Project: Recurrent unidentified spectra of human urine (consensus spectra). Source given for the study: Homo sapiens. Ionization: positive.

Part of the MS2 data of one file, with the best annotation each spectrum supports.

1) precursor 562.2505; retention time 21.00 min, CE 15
**50-100%** 351.1807 [C19H27O6+]
**15-50%** 161.1328 [C12H17+],386.3140
**0-15%** 207.1384 [C13H19O2+],350.2926,368.3033,385.3107,527.2131 [C25H35O12+],544.3358
Result: Ion C25H40NO13+, likely [M+NH4]+ of C25H36O13; structure open. Class: Organooxygen compounds.

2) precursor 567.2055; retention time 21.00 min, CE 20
**50-100%** 391.1733 [C19H28NaO7+]
**15-50%** 567.2049 [C25H36NaO13+ precursor]
**0-15%** 391.2456,513.2863,531.2966
Result: Ion C25H36NaO13+, likely [M+Na]+ of C25H36O13; structure open. Class: Organooxygen compounds. Another ion of the same compound would help confirm this.

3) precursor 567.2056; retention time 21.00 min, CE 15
**50-100%** 391.1735 [C19H28NaO7+],567.2060 [C25H36NaO13+ precursor]
**0-15%** 391.2475,433.1318 [C16H26NaO12+],513.2864,531.2968
Result: Ion C25H36NaO13+, likely [M+Na]+ of C25H36O13; structure open. Class: Organooxygen compounds. Another ion of the same compound would help confirm this.

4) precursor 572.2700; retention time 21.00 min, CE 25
**50-100%** 197.0808 [C10H13O4+]
**0-15%** 357.2795 [C24H37O2+],379.3052,396.2433,396.3120
Result: Ion C27H42NO12+, likely [M+NH4]+ of C27H38O12; structure open.

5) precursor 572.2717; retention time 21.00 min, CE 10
**50-100%** 197.0814 [C10H13O4+],379.2126 [C21H31O6+]
**0-15%** 274.1843,347.1862 [C20H27O5+],361.2019 [C21H29O5+],379.3062
Result: Ion C27H42NO12+, likely [M+NH4]+ of C27H38O12; structure open.

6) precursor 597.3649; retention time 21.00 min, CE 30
**50-100%** 385.3108 [C26H41O2+],472.2722
**15-50%** 349.2897,367.3001 [C26H39O+],471.2693,597.3571
**0-15%** 129.0910 [C7H13O2+],178.2286,213.1634 [C16H21+],227.1797 [C17H23+],241.1954 [C18H25+],253.1961 [C19H25+],323.2739 [C24H35+],346.1846,347.1865 [C20H27O5+],403.3206 [C26H43O3+],470.2657,543.3311 [C32H47O7+]
Result: Ion formula C32H53O10+; adduct and structure open. Class: Steroids and steroid derivatives.

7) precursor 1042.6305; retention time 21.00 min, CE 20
**50-100%** 257.2264 [C19H29+]
**15-50%** 414.2999 [C26H40NO3+]
**0-15%** 301.2518,432.3109 [C26H42NO4+],433.2593 [C25H37O6+]
Result: Ion C54H92NO18+, likely [2M+NH4]+ of C27H44O9; structure open. Class: Steroids and steroid derivatives. Another ion of the same compound would help confirm this.

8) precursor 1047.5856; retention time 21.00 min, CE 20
**50-100%** 359.2566 [C21H36NaO3+],535.2891
**0-15%** 754.7768,886.1250,889.5458,932.3993
Result: Ion C54H88NaO18+, likely [2M+Na]+ of C27H44O9; structure open. Class: Steroids and steroid derivatives. Another ion of the same compound would help confirm this.

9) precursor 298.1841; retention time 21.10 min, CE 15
**50-100%** 161.1329 [C12H17+],281.1576 [C16H25O2S+],298.1849 [C16H28NO2S+ precursor]
**15-50%** 115.0578 [C6H11S+],121.1013 [C9H13+],187.1485 [C14H19+],221.1363
**0-15%** 79.0544 [C6H7+],81.0700 [C6H9+],93.0701 [C7H9+],95.0857 [C7H11+],97.0108 [C5H5S+],109.1014 [C8H13+],136.0618,147.1171 [C11H15+],235.1518 [C15H23S+],275.0581,280.1555
Result: Ion formula C16H28NO2S+; adduct and structure open.

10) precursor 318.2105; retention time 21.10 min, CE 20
**50-100%** 77.0059 [C2H5OS+],94.0325 [C2H8NOS+]
**0-15%** 85.0288 [C4H5O2+],259.1812,277.0893,295.0893,295.1194,295.1594,318.2140 [C16H32NO3S+ precursor]
Result: Ion formula C16H32NO3S+; adduct and structure open.

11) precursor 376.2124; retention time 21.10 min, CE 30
**50-100%** 165.0913 [C10H13O2+]
**15-50%** 203.1069 [C13H15O2+],283.1696 [C19H23O2+],301.1800 [C19H25O3+]
**0-15%** 97.1012 [C7H13+],114.0662,149.0964 [C10H13O+],177.0912 [C11H13O2+],189.0911 [C12H13O2+],191.1072 [C12H15O2+],205.1224 [C13H17O2+],208.0018,273.1489 [C17H21O3+],273.1853 [C18H25O2+]
Result: Ion formula C21H30NO5+; adduct and structure open.

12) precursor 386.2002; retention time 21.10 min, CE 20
**50-100%** 160.0606 [C6H10NO4+],322.1836 [C18H28NO2S+]
**15-50%** 308.1678 [C17H26NO2S+],319.0605,368.1890 [C19H30NO4S+],386.2013 [C19H32NO5S+ precursor]
**0-15%** 69.0700 [C5H9+],88.0394 [C3H6NO2+],109.1013 [C8H13+],114.0550 [C5H8NO2+],116.0707 [C5H10NO2+],142.0500 [C6H8NO3+],158.0448 [C6H8NO4+],223.1692 [C14H23O2+],262.1631 [C16H24NS+],324.0784,324.1984,326.0564
Result: Best ion formula, uncertain: C19H32NO5S+.

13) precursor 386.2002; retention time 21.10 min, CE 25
**50-100%** 160.0607 [C6H10NO4+]
**15-50%** 85.0286 [C4H5O2+],114.0552 [C5H8NO2+],142.0501 [C6H8NO3+],308.1681 [C17H26NO2S+],322.1837 [C18H28NO2S+],326.0558
**0-15%** 69.0701 [C5H9+],88.0395 [C3H6NO2+],95.0856 [C7H11+],116.0707 [C5H10NO2+],158.0449 [C6H8NO4+],189.1640 [C14H21+],198.0586 [C9H12NO2S+],262.1626 [C16H24NS+],319.0612,368.1897 [C19H30NO4S+],386.2014 [C19H32NO5S+ precursor]
Result: Best ion formula, uncertain: C19H32NO5S+.

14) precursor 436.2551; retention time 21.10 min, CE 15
**50-100%** 207.1747 [C14H23O+],225.1853 [C14H25O2+],394.1685,413.2373
**15-50%** 189.1642 [C14H21+],243.1959 [C14H27O3+],382.3189,395.2265,400.3287,418.1940
**0-15%** 260.1724,261.1827,374.1661,383.2065 [C20H31O7+],395.1162,400.1805,418.3412,431.2472
Result: Ion C20H38NO9+, likely [M+NH4]+ of C20H34O9; structure open.

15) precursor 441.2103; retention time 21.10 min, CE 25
**50-100%** 265.1780 [C14H26NaO3+]
**15-50%** 441.2093 [C20H34NaO9+ precursor]
**0-15%** 178.2262
Result: Ion C20H34NaO9+, likely [M+Na]+ of C20H34O9; structure open. Another ion of the same compound would help confirm this.

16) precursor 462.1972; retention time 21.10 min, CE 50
**50-100%** 209.1171 [C12H17O3+]
Result: Ion C20H32NO11+, likely [M+NH4]+ of C20H28O11; structure open.

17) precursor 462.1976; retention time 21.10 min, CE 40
**50-100%** 209.1174 [C12H17O3+]
**0-15%** 251.1281 [C14H19O4+]
Result: Ion C20H32NO11+, likely [M+NH4]+ of C20H28O11; structure open.

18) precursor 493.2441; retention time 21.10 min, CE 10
**50-100%** 317.2116 [C20H29O3+],493.2416 [C26H37O9+ precursor]
**15-50%** 470.2589
**0-15%** 98.8587,114.0664,158.1951,232.9025,299.2016 [C20H27O2+],317.1748 [C19H25O4+],317.2477 [C21H33O2+],392.8123,410.0663,452.2480,475.1968,475.2334 [C26H35O8+],488.2703
Result: Ion formula C26H37O9+; adduct and structure open. Another ion of the same compound would help confirm this.

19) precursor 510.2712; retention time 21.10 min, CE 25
**50-100%** 271.2062 [C19H27O+],299.2012 [C20H27O2+]
**15-50%** 189.1280 [C13H17O+],253.1952 [C19H25+],334.2388 [C20H32NO3+],436.2031,510.2761 [C26H40NO9+ precursor]
**0-15%** 214.9647,283.2428 [C21H31+],317.2118 [C20H29O3+],334.2095,335.0949,347.1503 [C19H23O6+],411.2186,412.2856,429.2288 [C25H33O6+],447.2390 [C25H35O7+],469.1380
Result: Ion formula C26H40NO9+; adduct and structure open.

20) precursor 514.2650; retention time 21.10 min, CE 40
**50-100%** 165.0913 [C10H13O2+]
**0-15%** 120.0448,141.0184 [C6H5O4+]
Result: Ion C25H40NO10+, likely [M+NH4]+ of C25H36O10; structure open. Class: Organooxygen compounds.
Possible structures for C25H36O10 [M+NH4]+ (probability): alpha-CMBHC glucuronide, Cc1c(C)c2c(c(C)c1OC1OC(C(=O)O)C(O)C(O)C1O)CCC(C)(CCCC(C)C(=O)O)O2: 16%; none of these: 84%

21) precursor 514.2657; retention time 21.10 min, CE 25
**50-100%** 165.0913 [C10H13O2+]
**15-50%** 303.1955 [C19H27O3+],321.2065 [C19H29O4+]
**0-15%** 85.0285 [C4H5O2+],137.1327 [C10H17+],141.0185 [C6H5O4+],155.1432 [C10H19O+],205.1232 [C13H17O2+],279.0892,279.1049,297.1153,329.7208,338.1456 [C13H24NO9+],338.2021,338.2372,339.1244
Result: Ion C25H40NO10+, likely [M+NH4]+ of C25H36O10; structure open. Class: Organooxygen compounds.
Possible structures for C25H36O10 [M+NH4]+ (probability): alpha-CMBHC glucuronide, Cc1c(C)c2c(c(C)c1OC1OC(C(=O)O)C(O)C(O)C1O)CCC(C)(CCCC(C)C(=O)O)O2: 16%; none of these: 84%

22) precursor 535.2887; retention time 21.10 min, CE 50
**50-100%** 359.2557 [C21H36NaO3+]
**0-15%** 95.0855 [C7H11+],107.0856 [C8H11+],109.1013 [C8H13+],135.1168 [C10H15+],147.1166 [C11H15+],149.1325 [C11H17+],161.1326 [C12H17+],163.0001 [C6H4NaO4+],175.1480 [C13H19+],199.0213 [C6H8NaO6+],201.1641 [C15H21+],217.0317 [C6H10NaO7+],221.0476,234.0401,257.2268 [C19H29+],359.2180,400.2824
Result: Ion C27H44NaO9+, likely [M+Na]+ of C27H44O9; structure open. Class: Steroids and steroid derivatives.

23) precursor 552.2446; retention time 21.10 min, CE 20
**50-100%** 359.1854 [C21H27O5+]
**0-15%** 237.9451,238.9427,341.1748 [C21H25O4+],376.1075,470.1325
Result: Ion C27H38NO11+, likely [M+NH4]+ of C27H34O11; structure open.

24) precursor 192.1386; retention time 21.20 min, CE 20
**50-100%** 119.0494 [C8H7O+],192.1385 [C12H18NO+ precursor]
**15-50%** 150.9359,168.9464
**0-15%** 100.0757 [C5H10NO+],107.9600,139.9823,140.9821,146.0602,148.1122 [C10H14N+],151.9497,167.9772,168.9770,169.0648,174.1489
Result: Ion formula C12H18NO+; adduct and structure open. Class: Benzene and substituted derivatives.

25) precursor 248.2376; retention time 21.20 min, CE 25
**50-100%** 91.0544 [C7H7+],248.2374 [C17H30N+ precursor]
**15-50%** 156.1748 [C10H22N+],198.0243,226.0187
**0-15%** 58.0652 [C3H8N+],164.0049,188.1517,197.0280,207.0158,207.9947,224.9272,225.0226,230.1384
Result: Ion formula C17H30N+; adduct and structure open. Class: Benzene and substituted derivatives.

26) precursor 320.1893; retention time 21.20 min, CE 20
**50-100%** 163.1483 [C12H19+],181.1589 [C12H21O+],303.1628 [C15H27O4S+]
**15-50%** 171.1202 [C10H19S+],199.1693 [C12H23O2+],279.1041,297.0887,320.1898 [C15H30NO4S+ precursor]
**0-15%** 83.0856 [C6H11+],97.1011 [C7H13+],107.0855 [C8H11+],178.2255,202.0383,274.1837 [C14H28NO2S+],279.1255,297.1161,297.1376,302.2190
Result: Ion formula C15H30NO4S+; adduct and structure open. Class: Carboxylic acids and derivatives.

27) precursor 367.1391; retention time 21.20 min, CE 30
**50-100%** 209.1173 [C12H17O3+]
**15-50%** 367.1387 [C18H23O8+ precursor]
**0-15%** 139.0391 [C7H7O3+],153.0548 [C8H9O3+],193.1224 [C12H17O2+]
Result: Formula only (level 4): ion C18H23O8+; adduct uncertain.

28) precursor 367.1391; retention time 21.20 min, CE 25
**50-100%** 209.1174 [C12H17O3+]
**15-50%** 367.1389 [C18H23O8+ precursor]
**0-15%** 193.1225 [C12H17O2+]
Result: The ion is best explained as C18H23O8+.

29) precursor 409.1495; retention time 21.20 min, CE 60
**50-100%** 153.0546 [C8H9O3+],209.1172 [C12H17O3+]
**15-50%** 135.0441 [C8H7O2+],139.0390 [C7H7O3+]
**0-15%** 57.0700 [C4H9+],71.0128 [C3H3O2+],81.0700 [C6H9+],85.0285 [C4H5O2+],121.0285 [C7H5O2+],193.1223 [C12H17O2+],205.1222 [C13H17O2+]
Result: Best ion formula, uncertain: C20H25O9+. Another ion of the same compound would help confirm this.
